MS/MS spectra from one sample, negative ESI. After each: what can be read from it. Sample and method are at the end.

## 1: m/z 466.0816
79.957 <38%> 100.004 <12%>[C3H2NO3-] 119.050 <31%>[C8H7O-] 134.061 <11%>[C8H8NO-] 149.025 <22%>[C8H5O3-] 163.040 <24%>[C9H7O3-] 164.048 <31%>[C9H8O3-•] 175.004 <6%> 179.072 <22%>[C10H11O3-] 180.066 <7%>[C9H10NO3-]
190.027 <22%>[C10H6O4-•] 205.051 <27%>[C11H9O4-] 206.046 <37%>[C10H8NO4-] 214.018 <9%>[C8H8NO4S-] 327.111 <5%>[C18H17NO5-•] 386.125 <22%>[C20H20NO7- loss of SO3] 386.979 <10%> 466.082 <100%>[C20H20NO10S- (precursor)]
ID: Ion C20H20NO10S-; neutral C20H21NO10S, RDBE 11; structure open. Collision energy 27.5.

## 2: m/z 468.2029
97.030 <33%>[C5H5O2-] 109.030 <5%>[C6H5O2-] 122.025 <100%>[C6H4NO2-] 189.128 <9%>[C13H17O-] 327.161 <9%>[C20H23O4- loss of C6H7NO3] 345.171 <15%>[C20H25O5- loss of C6H5NO2] 450.192 <6%>[C26H28NO6- loss of H2O] 468.203 <96%>[C26H30NO7- (precursor)]
ID: C26H30NO7-; most likely C26H31NO7 as [M-H]-. No structure assigned. Collision energy 27.5.
Possible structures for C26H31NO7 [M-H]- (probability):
0.35 C=C1C(=O)C23C(OC(=O)c4cccnc4)C1CCC2C12COC3(O)C(O)C1C(C)(C)CCC2O
0.15 Scutebarbatine H, CC1=CCCC2C1(C)C(OC(=O)c1cccnc1)C(O)C(C)(O)C2(C)C1CC2=C(O1)C(=O)OC2
0.50 none of these

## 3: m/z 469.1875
134.038 <16%>[C8H6O2-•] 135.046 <7%>[C8H7O2-] 151.077 <4%>[C9H11O2-] 159.045 <6%>[C10H7O2-] 172.053 <8%> 173.061 <8%>[C11H9O2-] 187.077 <98%>[C12H11O2-] 188.081 <6%> 201.056 <21%>[C12H9O3-] 202.064 <52%>[C12H10O3-•]
211.098 <9%>[C11H15O4-] 231.103 <100%>[C14H15O3-] 232.106 <6%> 257.082 <5%>[C15H13O4-] 469.187 <16%>[C26H29O8- (precursor)]
ID: Ion formula C26H29O8-; adduct and structure open. Collision energy 27.5.

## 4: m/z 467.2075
121.030 <100%>[C7H5O2-] 135.045 <11%>[C8H7O2-] 289.145 <8%>[C17H21O4- loss of C10H10O3] 467.208 <11%>[C27H31O7- (precursor)]
ID: C27H31O7-; most likely C27H32O7 as [M-H]-. No structure assigned. Collision energy 27.5.

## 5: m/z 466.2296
57.035 <4%>[C3H5O-] 59.014 <31%>[C2H3O2-] 71.014 <32%>[C3H3O2-] 73.030 <9%>[C3H5O2-] 83.014 <5%>[C4H3O2-] 85.030 <11%>[C4H5O2-] 87.009 <5%>[C3H3O3-] 89.025 <16%>[C3H5O3-] 101.025 <25%>[C4H5O3-] 113.025 <11%>[C5H5O3-]
131.035 <7%>[C5H7O4-] 149.045 <5%>[C5H9O5-] 161.046 <5%>[C6H9O5-] 291.182 <31%>[C14H27O6- loss of C6H9NO5] 423.224 <100%>[C19H35O10- loss of HNCO] 424.226 <7%>
ID: Best ion formula, uncertain: C20H36NO11-. Collision energy 27.5.

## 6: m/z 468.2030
78.035 <5%>[C5H4N-] 122.025 <100%>[C6H4NO2-] 136.041 <11%>[C7H6NO2-] 150.056 <5%>[C8H8NO2-] 289.145 <13%>[C17H21O4- loss of C9H9NO3] 468.203 <11%>[C26H30NO7- (precursor)]
ID: C26H30NO7-; most likely C26H31NO7 as [M-H]-. No structure assigned. Collision energy 27.5.
Possible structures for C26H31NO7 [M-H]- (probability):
0.14 Scutebarbatine H, CC1=CCCC2C1(C)C(OC(=O)c1cccnc1)C(O)C(C)(O)C2(C)C1CC2=C(O1)C(=O)OC2
0.10 C=C1C(=O)C23C(OC(=O)c4cccnc4)C1CCC2C12COC3(O)C(O)C1C(C)(C)CCC2O
0.76 none of these

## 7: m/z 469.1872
59.014 <28%>[C2H3O2-] 134.038 <35%>[C8H6O2-•] 135.046 <15%>[C8H7O2-] 159.045 <6%>[C10H7O2-] 172.053 <9%> 173.061 <8%>[C11H9O2-] 187.042 <4%> 187.077 <88%>[C12H11O2-] 188.081 <5%> 201.056 <21%>[C12H9O3-]
202.064 <52%>[C12H10O3-•] 211.097 <9%>[C11H15O4-] 231.103 <100%>[C14H15O3-] 232.106 <7%> 237.077 <5%>[C12H13O5-] 257.081 <5%> 372.121 <8%> 469.187 <20%>[C26H29O8- (precursor)]
ID: Ion formula C26H29O8-; adduct and structure open. Collision energy 27.5.

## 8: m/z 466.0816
79.957 <25%> 108.022 <8%>[C6H4O2-•] 109.030 <18%>[C6H5O2-] 119.050 <27%>[C8H7O-] 134.061 <12%>[C8H8NO-] 149.024 <21%>[C8H5O3-] 153.020 <18%>[C7H5O4-] 154.023 <9%> 163.040 <20%>[C9H7O3-] 164.048 <26%>[C9H8O3-•]
179.072 <20%>[C10H11O3-] 190.027 <19%>[C10H6O4-•] 205.051 <21%>[C11H9O4-] 206.046 <20%>[C10H8NO4-] 214.018 <9%>[C8H8NO4S-] 327.111 <8%>[C18H17NO5-•] 422.091 <12%>[C19H20NO8S- loss of CO2] 466.081 <100%>[C20H20NO10S- (precursor)]
ID: Ion C20H20NO10S-; neutral C20H21NO10S, RDBE 11; structure open. Collision energy 27.5.

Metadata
Species named by the depositors: Scutellaria barbata
MS platform: Q Exactive
Title: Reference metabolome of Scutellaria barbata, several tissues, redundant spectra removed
